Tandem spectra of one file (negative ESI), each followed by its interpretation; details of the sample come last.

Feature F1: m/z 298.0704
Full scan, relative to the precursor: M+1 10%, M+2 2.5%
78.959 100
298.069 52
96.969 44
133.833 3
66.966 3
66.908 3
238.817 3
C9H17NO8P-; most likely C9H18NO8P as [M-H]-. No structure assigned. Confidence 0.96. Retention 6.0 min. Energy setting: 35.
Candidates for C9H18NO8P [M-H]-, with the chance of each: Phosphopantothenic acid, CC(C)(COP(=O)(O)O)C(O)C(=O)NCCC(=O)O (0.46); CC(=O)NC1C(O)CC(COP(=O)(O)O)C(O)C1O (0.06); other (0.48)

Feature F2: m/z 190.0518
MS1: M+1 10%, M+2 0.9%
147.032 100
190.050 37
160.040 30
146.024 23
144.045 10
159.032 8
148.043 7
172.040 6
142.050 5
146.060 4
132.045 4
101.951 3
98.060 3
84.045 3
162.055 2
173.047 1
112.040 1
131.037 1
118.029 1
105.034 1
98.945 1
Composition C10H8NO3-; not identified further. Confidence 1.00. Retention 6.0 min. Energy setting: 35.

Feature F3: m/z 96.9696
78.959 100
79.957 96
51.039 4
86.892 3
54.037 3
Composition H2O4P-; not identified further. May be an in-source fragment. Confidence 0.93. Retention 6.0 min. Energy setting: 35.

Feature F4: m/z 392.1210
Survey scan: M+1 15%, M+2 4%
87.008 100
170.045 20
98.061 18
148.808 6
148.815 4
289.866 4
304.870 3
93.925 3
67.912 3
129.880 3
C15H22NO11-; most likely C15H23NO11 as [M-H]-. No structure assigned. Class: Organooxygen compounds. Confidence 0.91. Retention 6.0 min. Energy setting: 35.
Candidates for C15H23NO11 [M-H]-, with the chance of each: CC(=O)NC1C(O)CC(O)(C(=O)O)OC1C(O)C(COC(C)=O)OC(C)=O (0.18); CC(=O)NC1C(O)CC(O)(C(=O)O)OC1C(OC(C)=O)C(O)COC(C)=O (0.12); CC(=O)NC(C(O)CC(=O)C(=O)O)C(O)C(OC(C)=O)C(O)COC(C)=O (0.03); other (0.67)

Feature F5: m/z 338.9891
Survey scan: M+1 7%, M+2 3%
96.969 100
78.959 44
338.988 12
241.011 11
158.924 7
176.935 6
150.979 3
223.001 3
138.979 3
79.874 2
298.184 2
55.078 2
C6H13O12P2-; most likely C6H14O12P2 as [M-H]-. No structure assigned. Confidence 0.99. Retention 6.0 min. Energy setting: 35.
Candidates for C6H14O12P2 [M-H]-, with the chance of each: Fosfructose, O=P(O)(O)OCC1OC(O)(COP(=O)(O)O)C(O)C1O (0.30); 1,6-di-O-phosphono-fructose, O=C(COP(=O)(O)O)C(O)C(O)C(O)COP(=O)(O)O (0.14); Fructose 2,6-bisphosphate, O=P(O)(O)OCC1OC(CO)(OP(=O)(O)O)C(O)C1O (0.13); other (0.43)

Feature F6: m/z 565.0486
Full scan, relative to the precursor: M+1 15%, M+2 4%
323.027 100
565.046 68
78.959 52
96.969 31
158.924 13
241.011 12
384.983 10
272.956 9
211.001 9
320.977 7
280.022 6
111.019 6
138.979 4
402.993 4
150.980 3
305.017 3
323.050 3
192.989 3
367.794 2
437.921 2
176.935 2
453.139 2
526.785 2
Putatively Uridine diphosphate glucose (C15H24N2O17P2, [M-H]-): O=c1nc(O)ccn1C1OC(COP(=O)(O)OP(=O)(O)OC2OC(CO)C(O)C(O)C2O)C(O)C1O A positional isomer or stereoisomer could give the same spectrum. (Nucleosides, nucleotides, and analogues > Pyrimidine nucleotides). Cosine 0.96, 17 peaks. Retention 6.0 min. Energy setting: 35.

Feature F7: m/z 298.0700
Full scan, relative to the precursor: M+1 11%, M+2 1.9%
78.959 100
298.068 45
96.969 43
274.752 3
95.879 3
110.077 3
C9H17NO8P-; most likely C9H18NO8P as [M-H]-. No structure assigned. Confidence 0.92. Retention 6.1 min. Energy setting: 35.
Candidates for C9H18NO8P [M-H]-, with the chance of each: Phosphopantothenic acid, CC(C)(COP(=O)(O)O)C(O)C(=O)NCCC(=O)O (0.41); CC(NC(=O)C(O)C(C)(C)COP(=O)(O)O)C(=O)O (0.08); CC(=O)NC1C(O)CC(COP(=O)(O)O)C(O)C1O (0.06); other (0.45)

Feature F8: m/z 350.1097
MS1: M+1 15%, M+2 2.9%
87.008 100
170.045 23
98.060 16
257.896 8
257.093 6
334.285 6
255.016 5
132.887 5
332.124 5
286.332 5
C13H20NO10-; most likely C13H21NO10 as [M-H]-. No structure assigned. Confidence 0.93. Retention 6.1 min. Energy setting: 35.
Candidates for C13H21NO10 [M-H]-, with the chance of each: N-Acetyl-9-O-acetylneuraminic acid, CC(=O)NC1C(O)CC(O)(C(=O)O)OC1C(O)C(O)COC(C)=O (0.47); 7-O-Acetyl-N-acetylneuraminic acid, CC(=O)NC1C(O)CC(O)(C(=O)O)OC1C(OC(C)=O)C(O)CO (0.10); CC(=O)NC(C(O)CC(=O)C(=O)O)C(O)C(O)C(O)COC(C)=O (0.05); CC(=O)NC1C(O)CC(O)(C(=O)O)OC1C(O)C(CO)OC(C)=O (0.04); CC(=O)NC1C(OC(C)=O)CC(O)(C(=O)O)OC1C(O)C(O)CO (0.03); other (0.31)

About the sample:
Source: Homo sapiens
MS platform: Thermo Fusion Tribrid Orbitrap
Run details: material: colon biopsy; treatment: after FMT-AID; clinical group: ulcerative colitis; chromatography: Reversed phase; ACQUITY UPLC CSH C18 (100 x 1 mm, 1.7 um); factor: Post-FMT; sample source: Biopsy
Project: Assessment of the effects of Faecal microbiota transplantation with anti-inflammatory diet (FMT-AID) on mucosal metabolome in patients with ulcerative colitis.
